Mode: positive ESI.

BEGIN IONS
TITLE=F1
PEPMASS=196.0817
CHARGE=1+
56.050 2 C3H6N+
58.029 2 C2H4NO+
60.045 28 C2H6NO+
68.050 2 C4H6N+
69.034 2 C4H5O+
70.029 2 C3H4NO+
72.045 10 C3H6NO+
74.060 3 C3H8NO+
82.065 2 C5H8N+
84.045 10 C4H6NO+
86.060 2 C4H8NO+
96.044 2 C5H6NO+
97.029 3 C5H5O2+
102.055 20 C4H8NO2+
104.034 9 C3H6NO3+
114.055 11 C5H8NO2+
118.920 2
120.066 17 C4H10NO3+
124.040 3 C6H6NO2+
128.071 6
132.066 25 C5H10NO3+
136.931 9
150.077 2 C5H12NO4+
154.942 10
160.061 2 C6H10NO4+
172.953 7
178.071 13 C6H12NO5+
196.082 100 C6H14NO6+ (precursor)
END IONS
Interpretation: Ion C6H14NO6+, likely [M+H]+ of C6H13NO6; structure open. (p = 0.97). Retention time: 79 s.
Possible structures for C6H13NO6 [M+H]+ (probability): NC(C(O)C(=O)O)C(O)C(O)CO (in silico) (14%) | Glucosaminate, NC(C(=O)O)C(O)C(O)C(O)CO (5%) | none of these (81%)

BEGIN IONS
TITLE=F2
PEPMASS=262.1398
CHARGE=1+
55.055 2
56.050 2
70.029 4 C3H4NO+
74.024 7 C2H4NO2+
82.065 18 C5H8N+
84.045 19 C4H6NO+
84.081 63 C5H10N+
88.039 3 C3H6NO2+
90.055 4 C3H8NO2+
102.055 2
128.071 19 C6H10NO2+
129.103 3 C6H13N2O+
130.087 13 C6H12NO2+
133.061 8 C4H9N2O3+
139.086 2
147.113 12 C6H15N2O2+
173.093 6 C7H13N2O3+
199.108 22 C9H15N2O3+
227.066 19
238.936 8
244.094 13
244.129 12 C10H18N3O4+
245.114 11 C10H17N2O5+
262.140 100 C10H20N3O5+ (precursor)
END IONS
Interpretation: Ion C10H20N3O5+, likely [M+H]+ of C10H19N3O5; structure open. (p = 0.92). Retention time: 79 s.
Possible structures for C10H19N3O5 [M+H]+ (probability): CC(NC(=O)C(N)CCCC(N)C(=O)O)C(=O)O (54%) | none of these (46%)

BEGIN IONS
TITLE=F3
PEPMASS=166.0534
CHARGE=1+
56.050 38 C3H6N+
74.024 100 C2H4NO2+
75.027 22
102.055 20 C4H8NO2+ from *CCC(N)C(=O)O
149.027 16 C5H9O3S+
166.053 14 C5H12NO3S+ (precursor)
END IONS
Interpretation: Neutral formula C5H11NO3S ([M+H]+); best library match Methionine sulfoxide, SMILES C(CC(N)C(=O)O)[S+](C)[O-]. Retention time: 81 s.

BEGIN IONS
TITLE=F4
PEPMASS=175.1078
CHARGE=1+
67.055 6 C5H7+
70.065 25 C4H8N+
74.024 6 C2H4NO2+
84.081 100 C5H10N+
85.065 6 C5H9O+
88.022 6
112.076 15 C6H10NO+
115.087 28 C5H11N2O+
116.071 8 C5H10NO2+
129.102 19 C6H13N2O+
130.087 18 C6H12NO2+
147.113 7 C6H15N2O2+
157.097 7 C7H13N2O2+
158.081 15 C7H12NO3+
175.108 40 C7H15N2O3+ (precursor)
END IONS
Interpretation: Ion C7H15N2O3+, likely [M+H]+ of C7H14N2O3; structure open. (p = 0.93). Retention time: 84 s.

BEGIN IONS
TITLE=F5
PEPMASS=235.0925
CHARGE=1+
56.050 5 C3H6N+
70.029 5 C3H4NO+
74.024 9 C2H4NO2+
74.060 11 C3H8NO+
118.086 100 C5H12NO2+
120.066 8 C4H10NO3+
144.065 9 C6H10NO3+
217.082 16 C8H13N2O5+
235.093 6 C8H15N2O6+ (precursor)
END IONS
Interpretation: Ion C8H15N2O6+, likely [M+H]+ of C8H14N2O6; structure open. (p = 0.97). Retention time: 87 s.
Possible structures for C8H14N2O6 [M+H]+ (probability): beta-aspartyl-threonine, CC(O)C(NC(=O)CC(N)C(=O)O)C(=O)O (28%) | aspartylthreonine, CC(O)C(NC(=O)C(N)CC(=O)O)C(=O)O (5%) | none of these (67%)

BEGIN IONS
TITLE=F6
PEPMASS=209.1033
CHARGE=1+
60.991 3
81.045 3 C4H5N2+
82.053 16
95.061 4 C5H7N2+
110.071 38 C5H8N3+
123.065 3
136.087 17 C7H10N3+
166.062 4 C7H8N3O2+
181.109 7 C8H13N4O+
209.103 100 C9H13N4O2+ (precursor)
END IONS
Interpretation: Ion formula C9H13N4O2+; adduct and structure open. Likely class: Carboxylic acids and derivatives. (p = 1.00). Retention time: 87 s.

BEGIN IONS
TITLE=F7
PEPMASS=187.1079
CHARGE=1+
55.055 1 C4H7+
61.029 1 C2H5O2+
68.050 2 C4H6N+
70.065 11 C4H8N+
75.996 1
82.065 7 C5H8N+
83.085 1 C6H11+
84.045 1 C4H6NO+
84.081 3 C5H10N+
88.022 6
95.061 22 C5H7N2+
96.068 2
97.040 1 C4H5N2O+
97.076 1 C5H9N2+
109.076 20 C6H9N2+
113.000 6
123.092 8 C7H11N2+
125.071 2 C6H9N2O+
128.071 6 C6H10NO2+
139.087 5 C7H11N2O+
141.066 1 C6H9N2O2+
141.103 6 C7H13N2O+
143.046 2 C5H7N2O3+
151.087 16 C8H11N2O+
156.038 1
169.097 13 C8H13N2O2+
170.082 1 C8H12NO3+
187.108 100 C8H15N2O3+ (precursor)
END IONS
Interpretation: Ion C8H15N2O3+, likely [M+H]+ of C8H14N2O3; structure open. (p = 0.86). Retention time: 89 s.

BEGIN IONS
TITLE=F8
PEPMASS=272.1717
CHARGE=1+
60.056 3
70.065 60 C4H8N+
72.081 3 C4H10N+
84.081 3 C5H10N+
98.060 6 C5H8NO+
112.087 6 C5H10N3+
116.070 5 C5H10NO2+
125.072 5 C6H9N2O+
153.066 10 C7H9N2O2+
175.119 4 C6H15N4O2+
213.124 5 C10H17N2O3+
272.172 100 C11H22N5O3+ (precursor)
END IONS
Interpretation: Ion C11H22N5O3+, likely [M+H]+ of C11H21N5O3; structure open. (p = 0.95). Retention time: 90 s.
Possible structures for C11H21N5O3 [M+H]+ (probability): NC(N)=NCCCC(N)C(=O)N1CCCC1C(=O)O (40%) | Prolylarginine, N=C(N)NCCCC(NC(=O)C1CCCN1)C(=O)O (7%) | none of these (53%)

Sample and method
Source: Camellia sinensis
Acquired on: Thermo Q-Exactive Focus
Material: dark tea leaves
Title: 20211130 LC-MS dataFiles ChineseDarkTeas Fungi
Tags: Chinese dark teas, fungi
